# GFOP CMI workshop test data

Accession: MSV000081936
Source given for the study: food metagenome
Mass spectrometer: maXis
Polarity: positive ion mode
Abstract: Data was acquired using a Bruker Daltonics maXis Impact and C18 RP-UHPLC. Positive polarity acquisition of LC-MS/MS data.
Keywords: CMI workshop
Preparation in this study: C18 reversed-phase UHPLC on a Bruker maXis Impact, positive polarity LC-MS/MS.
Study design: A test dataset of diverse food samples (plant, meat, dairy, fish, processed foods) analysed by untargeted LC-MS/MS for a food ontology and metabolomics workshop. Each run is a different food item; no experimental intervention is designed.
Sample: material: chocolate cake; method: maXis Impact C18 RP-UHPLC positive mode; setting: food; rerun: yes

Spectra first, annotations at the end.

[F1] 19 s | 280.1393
84.082:63[C5H10N+] 114.092:75[C6H12NO+] 126.091:57[C7H12NO+] 127.039:62[C6H7O3+] 128.070:92[C6H10NO2+] 130.086:107[C6H12NO2+] 143.058:76 150.090:58 154.087:75[C8H12NO2+] 156.102:47[C8H14NO2+] 161.068:156 196.098:64[C10H14NO3+ (loss of CH8O4)] 198.112:281[C10H16NO3+ (loss of CH6O4)] 214.107:117[C10H16NO4+ (loss of CH6O3)] 216.123:999[C10H18NO4+ (loss of CH2O2 + H2O)] 217.127:88 232.119:75[C10H18NO5+ (loss of CH4O2)] 234.133:53[C10H20NO5+ (loss of CH2O2)] 242.103:138 244.118:377[C11H18NO5+ (loss of 2 H2O)] 260.112:111 262.128:280[C11H20NO6+ (loss of H2O)]
[F2] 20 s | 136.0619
92.024:101[C4H2N3+ (loss of CH4N2)] 94.040:50[C4H4N3+ (loss of CH2N2)] 109.052:68 110.035:25 119.035:999[C5H3N4+ (loss of NH3)] 120.039:50 136.062:589[C5H6N5+ precursor]
[F3] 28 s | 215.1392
70.066:265[C4H8N+] 72.081:207[C4H10N+] 95.064:37 99.091:99[C5H11N2+] 116.070:999[C5H10NO2+ (loss of C5H9NO)] 117.074:59 123.092:293[C7H11N2+ (loss of C3H8O3)] 124.076:32 125.071:230[C6H9N2O+ (loss of C4H10O2)] 127.088:90 135.093:36 136.100:35 144.105:42 149.103:55 150.093:30 151.092:30 152.071:58[C8H10NO2+ (loss of C2H9NO)] 195.078:33 213.123:49 215.140:44[C10H19N2O3+ precursor]
[F4] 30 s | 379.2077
114.091:60[C6H12NO+] 150.091:262[C9H12NO+] 154.087:96[C8H12NO2+] 180.102:130[C10H14NO2+] 182.119:165[C10H16NO2+] 196.098:61 198.112:322[C10H16NO3+] 199.117:48 216.123:999[C10H18NO4+] 217.128:119 217.155:84[C10H21N2O3+] 234.133:37 244.119:52[C11H18NO5+] 249.160:39 293.149:98[C15H21N2O4+ (loss of CH10O4)] 295.165:397[C15H23N2O4+ (loss of CH8O4)] 296.168:60 325.176:126[C16H25N2O5+ (loss of 3 H2O)] 341.171:74 343.186:276[C16H27N2O6+ (loss of 2 H2O)] 344.190:46 361.196:86
[F5] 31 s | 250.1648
98.062:47 100.114:43 107.049:49[C7H7O+] 116.068:39 120.081:117[C8H10N+] 127.038:55 130.122:69[C7H16NO+] 136.074:120 142.124:47 158.080:59 166.089:29 167.119:39 170.120:74 172.133:60[C9H18NO2+ (loss of C2H6O3)] 175.085:34 176.091:181[C7H14NO4+ (loss of C4H10O)] 194.082:35 195.112:61 214.144:318[C11H20NO3+ (loss of 2 H2O)] 215.153:40 232.154:999[C11H22NO4+ (loss of H2O)] 233.160:82
[F6] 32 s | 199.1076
94.065:64[C6H8N+] 100.079:70 107.062:136 108.068:533[C6H8N2+•] 109.076:948[C6H9N2+ (loss of C3H6O3)] 121.076:980[C7H9N2+ (loss of C2H6O3)] 122.083:175[C7H10N2+•] 123.091:72[C7H11N2+ (loss of C2H4O3)] 125.071:229[C6H9N2O+ (loss of C3H6O2)] 133.076:628[C8H9N2+ (loss of CH6O3)] 134.082:113[C5H12NO3+ (loss of C4H3N)] 135.092:999[C8H11N2+ (loss of CH2O2 + H2O)] 136.097:61 137.070:138 138.078:237[C7H10N2O+•] 145.074:174 151.088:176[C8H11N2O+ (loss of CH4O2)] 163.086:517 174.093:83 179.058:72 180.064:95 181.096:122[C9H13N2O2+ (loss of H2O)]
[F7] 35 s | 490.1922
85.029:46[C4H5O2+] 97.028:29 120.080:141[C8H10N+] 127.039:100[C6H7O3+] 132.080:124[C9H10N+] 145.050:50[C6H9O4+] 161.066:30 166.086:190[C9H12NO2+] 178.086:106[C10H12NO2+] 198.090:46 244.095:141[C11H16O6+•] 246.113:69[C14H16NO3+] 264.122:342 265.126:62 280.115:36 282.130:36 292.118:725[C15H18NO5+] 293.122:154 308.114:57[C15H18NO6+] 310.129:999[C15H20NO6+] 311.132:189 472.182:71[C21H30NO11+ (loss of H2O)]
[F8] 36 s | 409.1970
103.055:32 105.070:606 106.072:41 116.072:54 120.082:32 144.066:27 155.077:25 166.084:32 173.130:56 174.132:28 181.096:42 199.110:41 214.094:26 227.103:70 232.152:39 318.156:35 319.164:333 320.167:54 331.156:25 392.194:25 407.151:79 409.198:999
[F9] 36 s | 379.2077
116.071:77[C5H10NO2+] 150.091:405[C9H12NO+] 151.096:46 152.108:40 154.088:41 180.101:126[C10H14NO2+] 182.118:69[C10H16NO2+] 196.097:51[C10H14NO3+] 198.113:308[C10H16NO3+] 199.119:46 215.139:44[C10H19N2O3+] 216.123:999[C10H18NO4+] 217.126:112 217.153:42 234.135:62[C10H20NO5+] 293.149:185[C15H21N2O4+ (loss of CH10O4)] 294.154:43 295.166:393[C15H23N2O4+ (loss of CH8O4)] 296.168:43 325.178:72 341.170:146 343.183:92
[F10] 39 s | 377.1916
72.082:37 114.090:38 116.072:72 143.120:55 150.092:206[C9H12NO+] 180.102:110[C10H14NO2+] 198.113:205[C10H16NO3+] 199.118:53 214.107:35 215.142:53 216.124:999[C10H18NO4+] 217.128:129 234.135:65 242.101:52 293.149:310[C15H21N2O4+ (loss of CH8O4)] 294.154:50 295.164:128 323.162:44 341.170:271[C16H25N2O6+ (loss of 2 H2O)] 342.174:42 343.186:59 359.182:81[C16H27N2O7+ (loss of H2O)]
[F11] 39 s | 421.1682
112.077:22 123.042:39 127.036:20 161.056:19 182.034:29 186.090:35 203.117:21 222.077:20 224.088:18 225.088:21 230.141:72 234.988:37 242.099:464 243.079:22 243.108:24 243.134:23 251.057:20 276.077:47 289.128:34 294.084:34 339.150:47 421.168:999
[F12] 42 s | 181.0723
67.030:46[C3H3N2+] 69.046:30[C3H5N2+] 83.061:85[C4H7N2+ (loss of C3H2N2O2)] 94.040:21 96.056:26 108.056:195[C5H6N3+ (loss of C2H3NO2)] 109.040:53[C5H5N2O+ (loss of C2H4N2O)] 110.071:333[C5H8N3+ (loss of C2HNO2)] 111.074:21 113.035:116[C4H5N2O2+ (loss of C3H4N2)] 122.059:272[C5H6N4+•] 123.043:218[C5H5N3O+•] 135.066:156[C6H7N4+ (loss of CH2O2)] 137.082:183[C6H9N4+ (loss of CO2)] 138.066:999[C6H8N3O+ (loss of HNCO)] 139.069:62 148.038:45 163.061:312[C7H7N4O+ (loss of H2O)] 164.064:23 181.072:628[C7H9N4O2+ precursor]
[F13] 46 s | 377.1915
114.091:37 116.071:84[C5H10NO2+] 150.092:110[C9H12NO+] 180.102:62[C10H14NO2+] 181.072:147[C6H13O6+] 198.112:175[C10H16NO3+] 199.118:47 215.137:58 216.123:999[C10H18NO4+] 217.126:109 218.130:21 234.134:48[C10H20NO5+] 237.029:20 242.101:59 255.042:24 273.051:66 293.148:270 294.155:31 323.161:40[C16H23N2O5+ (loss of 3 H2O)] 341.171:244[C16H25N2O6+ (loss of 2 H2O)] 342.174:36 359.181:66[C16H27N2O7+ (loss of H2O)]
[F14] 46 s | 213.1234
80.051:56 110.083:36 121.076:99[C7H9N2+ (loss of C3H8O3)] 122.084:381[C7H10N2+•] 123.092:999[C7H11N2+ (loss of C3H6O3)] 124.097:73 134.083:61 135.091:664[C8H11N2+ (loss of C2H6O3)] 136.097:92 139.087:105[C7H11N2O+ (loss of C3H6O2)] 147.091:406[C9H11N2+ (loss of CH6O3)] 148.098:76 149.107:630[C9H13N2+ (loss of CH2O2 + H2O)] 150.110:58 151.086:152[C8H11N2O+ (loss of C2H6O2)] 152.093:33 159.092:80[C10H11N2+ (loss of 3 H2O)] 165.102:83[C9H13N2O+ (loss of CH4O2)] 177.102:514[C10H13N2O+ (loss of 2 H2O)] 178.106:36 195.113:151[C10H15N2O2+ (loss of H2O)] 213.124:203[C10H17N2O3+ precursor]
[F15] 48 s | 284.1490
103.053:39 105.070:999[C8H9+] 106.074:82 134.096:274[C9H12N+] 146.096:22 164.107:29 176.107:34 181.073:43 206.117:20 248.128:126[C14H18NO3+ (loss of 2 H2O)] 249.132:23 266.139:608[C14H20NO4+ (loss of H2O)] 267.143:84
[F16] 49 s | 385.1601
120.081:541[C8H10N+] 132.079:80 144.080:132 154.050:142[C7H8NO3+] 162.090:107 171.080:159[C12H11O+] 198.092:555[C13H12NO+] 199.095:91 202.085:156 203.052:907[C3H11N2O8+] 221.065:59[C8H13O7+] 223.104:79 228.104:74 246.112:255[C14H16NO3+] 264.123:322[C14H18NO4+] 265.126:99 283.109:89[C16H15N2O3+] 301.119:999[C16H17N2O4+ (loss of CH8O4)] 302.119:218 313.119:67[C17H17N2O4+ (loss of H8O4)] 331.130:188[C17H19N2O5+ (loss of 3 H2O)] 349.141:315[C17H21N2O6+ (loss of 2 H2O)]
[F17] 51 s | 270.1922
85.039:21 86.096:39 98.060:195[C5H8NO+] 113.107:38 138.128:107[C9H16N+] 141.102:105[C7H13N2O+] 155.081:25 166.123:152[C10H16NO+] 183.149:575[C10H19N2O+ (loss of C2H5N3O)] 184.151:48 211.144:999[C11H19N2O2+ (loss of CH5N3)] 212.148:109 253.165:40 270.193:200[C12H24N5O2+ precursor]
[F18] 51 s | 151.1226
95.059:12 98.977:13 108.074:21 109.077:158[C6H9N2+ (loss of C3H6)] 110.084:116 123.091:32[C7H11N2+ (loss of C2H4)] 135.091:39[C8H11N2+ (loss of CH4)] 136.038:14 136.080:13 136.100:33[C8H12N2+•] 149.108:13 151.123:999[C9H15N2+ precursor]
[F19] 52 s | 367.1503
118.065:104[C8H8N+] 130.065:236[C9H8N+ indolylmethyl (quinolinium)] 132.080:165[C9H10N+] 144.081:398[C10H10N+] 146.060:650[C9H8NO+] 156.081:304[C11H10N+] 168.080:109[C12H10N+] 170.060:115[C11H8NO+] 172.061:87[C7H10NO4+] 183.091:108[C12H11N2+] 188.071:999[C11H10NO2+] 189.076:122 202.084:73 203.053:60 218.067:150 229.098:329[C13H13N2O2+] 230.082:77[C13H12NO3+] 258.112:113[C15H16NO3+] 276.122:141[C15H18NO4+ (loss of C2H5NO3)] 303.133:93[C16H19N2O4+ (loss of CH2O2 + H2O)] 332.114:288[C17H18NO6+ (loss of H2O + NH3)] 349.140:79
[F20] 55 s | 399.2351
70.066:30[C4H8N+] 84.044:33[C4H6NO+] 86.097:130[C5H12N+] 112.087:60[C5H10N3+] 115.087:51[C5H11N2O+] 116.071:221[C5H10NO2+] 129.066:152[C5H9N2O2+] 130.097:38[C5H12N3O+] 133.097:27 156.113:28 158.093:379[C6H12N3O2+] 169.133:26 175.119:323[C6H15N4O2+] 176.122:24 197.128:715[C10H17N2O2+] 198.131:80 225.123:42[C11H17N2O3+] 271.176:72[C12H23N4O3+] 315.133:35 357.213:40[C16H29N4O5+ (loss of CH2N2)] 382.209:48[C17H28N5O5+ (loss of NH3)] 399.234:999[C17H31N6O5+ precursor]
[F21] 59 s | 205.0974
91.055:65[C7H7+] 115.055:188[C9H7+ (loss of C2H6N2O2)] 116.059:29 117.059:152 118.065:989[C8H8N+ (piece *c1c[nH]c2ccccc12)] 119.068:61 130.066:177[C9H8N+ indolylmethyl (quinolinium)] 132.081:313[C9H10N+ (piece *Cc1c[nH]c2ccccc12)] 133.083:21 142.065:253[C10H8N+ (loss of CH5NO2)] 143.073:519[C10H9N+•] 144.080:470[C10H10N+ (loss of CH3NO2)] 145.084:38 146.060:999[C9H8NO+ (loss of C2H5NO)] 147.064:67 155.060:54 159.092:156[C10H11N2+ tryptophan immonium] 160.076:41 170.060:218[C11H8NO+ (loss of H2O + NH3)] 171.064:26 188.071:165[C11H10NO2+ (loss of NH3)]
[F22] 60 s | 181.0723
67.030:49[C3H3N2+] 96.056:50[C4H6N3+ (loss of C3H3NO2)] 105.069:58 108.055:139[C5H6N3+ (loss of C2H3NO2)] 109.074:51 110.070:90 121.075:89 122.058:166[C5H6N4+•] 122.085:230 123.043:68 123.091:260 124.051:999[C5H6N3O+ (loss of C2H3NO)] 125.053:54 135.067:83[C6H7N4+ (loss of CH2O2)] 135.093:85 136.073:55 137.083:113[C6H9N4+ (loss of CO2)] 138.066:338[C6H8N3O+ (loss of HNCO)] 162.092:70 163.061:172[C7H7N4O+ (loss of H2O)] 165.105:100 181.072:508[C7H9N4O2+ precursor]
[F23] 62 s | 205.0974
115.054:181[C9H7+ (loss of C2H6N2O2)] 116.058:41 117.060:109 118.065:990[C8H8N+ (piece *c1c[nH]c2ccccc12)] 119.069:79 130.066:171[C9H8N+ indolylmethyl (quinolinium)] 131.069:29 132.081:345[C9H10N+ (piece *Cc1c[nH]c2ccccc12)] 142.066:257[C10H8N+ (loss of CH5NO2)] 143.073:551[C10H9N+•] 144.081:488[C10H10N+ (loss of CH3NO2)] 145.084:49 146.060:999[C9H8NO+ (loss of C2H5NO)] 147.063:82 155.061:48 155.081:38 159.091:152[C10H11N2+ tryptophan immonium] 160.076:30 160.096:24 170.060:175[C11H8NO+ (loss of H2O + NH3)] 171.060:28 188.070:132[C11H10NO2+ (loss of NH3)]
[F24] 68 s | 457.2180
86.097:73[C5H12N+] 128.106:39 164.108:282[C10H14NO+] 165.058:56 182.081:40 194.117:98 196.133:172[C11H18NO2+] 212.128:286[C11H18NO3+] 230.139:999[C11H20NO4+] 231.143:112 250.109:46[C13H16NO4+] 260.091:90 295.166:101[C15H23N2O4+] 308.114:127[C15H18NO6+] 326.123:43[C15H20NO7+] 373.176:581[C20H25N2O5+ (loss of CH8O4)] 374.178:169 403.188:148[C21H27N2O6+ (loss of 3 H2O)] 404.186:50 421.197:384[C21H29N2O7+ (loss of 2 H2O)] 422.203:103 439.206:111[C21H31N2O8+ (loss of H2O)]
[F25] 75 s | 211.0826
83.025:70[C3H3N2O+] 107.048:54 108.056:105[C5H6N3+] 109.039:73[C5H5N2O+] 109.063:565[C5H7N3+•] 110.070:290[C5H8N3+] 122.058:57 123.043:72 124.051:123[C5H6N3O+ (loss of C3H5NO2)] 135.066:52[C6H7N4+ (loss of C2H4O3)] 136.052:54 137.059:152[C6H7N3O+•] 138.066:999[C6H8N3O+ (loss of C2H3NO2)] 139.067:65 151.062:472[C6H7N4O+ (loss of C2H4O2)] 152.046:51[C6H6N3O2+ (loss of C2H5NO)] 155.068:69 179.056:306[C7H7N4O2+ (loss of CH4O)] 180.064:651[C7H8N4O2+•] 181.073:179[C7H9N4O2+ (loss of CH2O)] 196.060:61 211.081:243[C8H11N4O3+ precursor]

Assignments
F1 (280.1393): C11H22NO7+; most likely C11H21NO7 as [M+H]+. No structure assigned.
Structure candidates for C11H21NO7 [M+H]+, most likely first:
CC(C)C(NCC(=O)C(O)C(O)C(O)CO)C(=O)O (22%)
N-(1-Deoxy-1-fructosyl)valine, CC(C)C(NCC1(O)OC(CO)C(O)C1O)C(=O)O (20%)
N-(1-deoxy-fructopyranos-1-yl)-valine betaine, CC(C)C(NCC1(O)OCC(O)C(O)C1O)C(=O)O (19%)
CC(C)C(NC(C=O)C(O)C(O)C(O)CO)C(=O)O (8%)
something else (31%)
F2 (136.0619): Putatively Adenine (C5H5N5, [M+H]+): Nc1ncnc2[nH]cnc12 A positional isomer or stereoisomer could give the same spectrum. Compound class: Imidazopyrimidines.
F3 (215.1392): C10H19N2O3+; most likely C10H18N2O3 as [M+H]+. No structure assigned. Likely class: Carboxylic acids and derivatives.
F4 (379.2077): C16H31N2O8+; most likely C16H30N2O8 as [M+H]+. No structure assigned. Likely class: Carboxylic acids and derivatives.
Structure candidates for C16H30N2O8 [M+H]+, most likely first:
CC(C)C(NC(=O)C(NCC(=O)C(O)C(O)C(O)CO)C(C)C)C(=O)O (in silico) (10%)
CC(C)C(NC(=O)C(NCC1(O)OCC(O)C(O)C1O)C(C)C)C(=O)O (in silico) (4%)
something else (86%)
F5 (250.1648): C11H24NO5+; most likely C11H23NO5 as [M+H]+. No structure assigned. Likely class: Organooxygen compounds.
Structure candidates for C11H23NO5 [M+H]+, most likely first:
3,4,5,6-tetrahydroxy-2-(pentylamino)hexanal, CCCCCNC(C=O)C(O)C(O)C(O)CO (17%)
CC(C)CCNC(C=O)C(O)C(O)C(O)CO (in silico) (6%)
CC(C)CCNCC1OC(O)(CO)C(O)C1O (4%)
something else (73%)
F6 (199.1076): C9H15N2O3+; most likely C9H14N2O3 as [M+H]+. No structure assigned. Likely class: Diazines.
Structure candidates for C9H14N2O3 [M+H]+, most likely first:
2-Methyl-3-(2',3',4'-trihydroxybutyl)pyrazine, Cc1nccnc1CC(O)C(O)CO (36%)
4-(6-methylpyrazin-2-yl)butane-1,2,3-triol, Cc1cncc(CC(O)C(O)CO)n1 (17%)
something else (47%)
F7 (490.1922): C21H32NO12+; most likely C21H31NO12 as [M+H]+. No structure assigned. Likely class: Carboxylic acids and derivatives.
Structure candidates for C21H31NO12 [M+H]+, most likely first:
O=C(O)C(Cc1ccccc1)NCC1(O)OCC(O)C(OC2OC(CO)C(O)C(O)C2O)C1O (24%)
O=C(O)C(Cc1ccccc1)NCC1(O)OC(CO)C(OC2OC(CO)C(O)C(O)C2O)C1O (in silico) (6%)
something else (70%)
F8 (409.1970): Unassigned.
F9 (379.2077): C16H31N2O8+; most likely C16H30N2O8 as [M+H]+. No structure assigned. Likely class: Carboxylic acids and derivatives.
Structure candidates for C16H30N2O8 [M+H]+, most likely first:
CC(C)C(NC(=O)C(NCC(=O)C(O)C(O)C(O)CO)C(C)C)C(=O)O (in silico) (10%)
CC(C)C(NC(=O)C(NCC1(O)OCC(O)C(O)C1O)C(C)C)C(=O)O (in silico) (4%)
something else (86%)
F10 (377.1916): C16H29N2O8+; most likely C16H28N2O8 as [M+H]+. No structure assigned. Likely class: Carboxylic acids and derivatives.
Structure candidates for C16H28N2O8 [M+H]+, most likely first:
CC(C)C(NCC(=O)C(O)C(O)C(O)CO)C(=O)N1CCCC1C(=O)O (in silico) (14%)
something else (86%)
F11 (421.1682): Unassigned.
F12 (181.0723): [M+H]+ of Theobromine (C7H8N4O2); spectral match. Cn1cnc2c1c(=O)[nH]c(=O)n2C
F13 (377.1915): C16H29N2O8+; most likely C16H28N2O8 as [M+H]+. No structure assigned.
Structure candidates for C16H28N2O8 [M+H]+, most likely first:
CC(C)C(NCC(=O)C(O)C(O)C(O)CO)C(=O)N1CCCC1C(=O)O (in silico) (14%)
something else (86%)
F14 (213.1234): C10H17N2O3+; most likely C10H16N2O3 as [M+H]+. No structure assigned. Likely class: Diazines.
Structure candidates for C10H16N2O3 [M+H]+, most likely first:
4-(5,6-dimethylpyrazin-2-yl)butane-1,2,3-triol, Cc1ncc(CC(O)C(O)CO)nc1C (13%)
Cc1cnc(C)c(CC(O)C(O)CO)n1 (in silico) (6%)
Cc1cnc(CC(O)C(O)CO)c(C)n1 (in silico) (3%)
something else (78%)
F15 (284.1490): C14H22NO5+; most likely C14H21NO5 as [M+H]+. No structure assigned.
Structure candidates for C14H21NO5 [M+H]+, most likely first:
3,4,5,6-tetrahydroxy-2-(2-phenylethylamino)hexanal, O=CC(NCCc1ccccc1)C(O)C(O)C(O)CO (14%)
OCC1OC(O)(CNCCc2ccccc2)C(O)C1O (in silico) (5%)
OC1COC(O)(CNCCc2ccccc2)C(O)C1O (in silico) (5%)
OCC1(O)OC(CNCCc2ccccc2)C(O)C1O (3%)
something else (73%)
F16 (385.1601): C17H25N2O8+; most likely C17H24N2O8 as [M+H]+. No structure assigned. Likely class: Carboxylic acids and derivatives.
Structure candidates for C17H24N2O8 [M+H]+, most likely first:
O=C(O)CNC(=O)C(Cc1ccccc1)NCC(=O)C(O)C(O)C(O)CO (in silico) (9%)
O=C(O)CNC(=O)C(Cc1ccccc1)NCC1(O)OC(CO)C(O)C1O (in silico) (6%)
something else (85%)
F17 (270.1922): C12H24N5O2+; most likely C12H23N5O2 as [M+H]+. No structure assigned. Likely class: Carboxylic acids and derivatives.
Structure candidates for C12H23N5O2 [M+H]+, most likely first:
cyclo(L-Leu-Arg), CC(C)CC1NC(=O)C(CCCNC(=N)N)NC1=O (44%)
CCC(C)C1NC(=O)C(CCCNC(=N)N)NC1=O (in silico) (7%)
something else (49%)
F18 (151.1226): The ion is C9H15N2+.
F19 (367.1503): Putatively 1-beta-D-Glucopyranosyl-L-tryptophan (C17H22N2O7, [M+H]+): NC(Cc1cn(C2OC(CO)C(O)C(O)C2O)c2ccccc12)C(=O)O
F20 (399.2351): C17H31N6O5+; most likely C17H30N6O5 as [M+H]+. No structure assigned. Likely class: Polypeptides.
Structure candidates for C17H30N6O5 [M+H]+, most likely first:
CC(C)CC(NC(=O)C1CCC(=O)N1)C(=O)NC(CCCN=C(N)N)C(=O)O (45%)
Pyroglutamylisoleucylarginine, CCC(C)C(NC(=O)C1CCC(=O)N1)C(=O)NC(CCCN=C(N)N)C(=O)O (12%)
something else (43%)
F21 (205.0974): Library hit: Tryptophan; C11H12N2O2; [M+H]+; NC(Cc1c[nH]c2ccccc12)C(=O)O. Compound class: Organoheterocyclic compounds / Indoles and derivatives.
F22 (181.0723): C7H9N4O2+; most likely C7H8N4O2 as [M+H]+. No structure assigned.
Structure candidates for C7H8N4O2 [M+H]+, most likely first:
Theobromine, Cn1cnc2c1c(=O)[nH]c(=O)n2C (11%)
1,7-dimethyl-9H-purine-6,8-dione, Cn1cnc2[nH]c(=O)n(C)c2c1=O (4%)
3,7-dimethyl-9H-purine-6,8-dione, Cn1cnc(=O)c2c1[nH]c(=O)n2C (4%)
something else (81%)
F23 (205.0974): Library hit: Tryptophan; C11H12N2O2; [M+H]+; NC(Cc1c[nH]c2ccccc12)C(=O)O. Belongs to Organoheterocyclic compounds > Indoles and derivatives.
F24 (457.2180): C21H33N2O9+; most likely C21H32N2O9 as [M+H]+. No structure assigned. Likely class: Carboxylic acids and derivatives.
F25 (211.0826): C8H11N4O3+; most likely C8H10N4O3 as [M+H]+. No structure assigned.
Structure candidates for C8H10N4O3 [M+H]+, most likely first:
COn1c(=O)c2c(ncn2C)n(C)c1=O (in silico) (17%)
1-methoxy-3,8-dimethyl-7H-purine-2,6-dione, COn1c(=O)c2[nH]c(C)nc2n(C)c1=O (4%)
6-methoxy-1,4-dimethylpyrazolo[4,5-d]pyrimidine-5,7-dione, COn1c(=O)c2c(cnn2C)n(C)c1=O (4%)
6-methoxy-2,4-dimethylpyrazolo[4,3-d]pyrimidine-5,7-dione, COn1c(=O)c2nn(C)cc2n(C)c1=O (3%)
something else (72%)
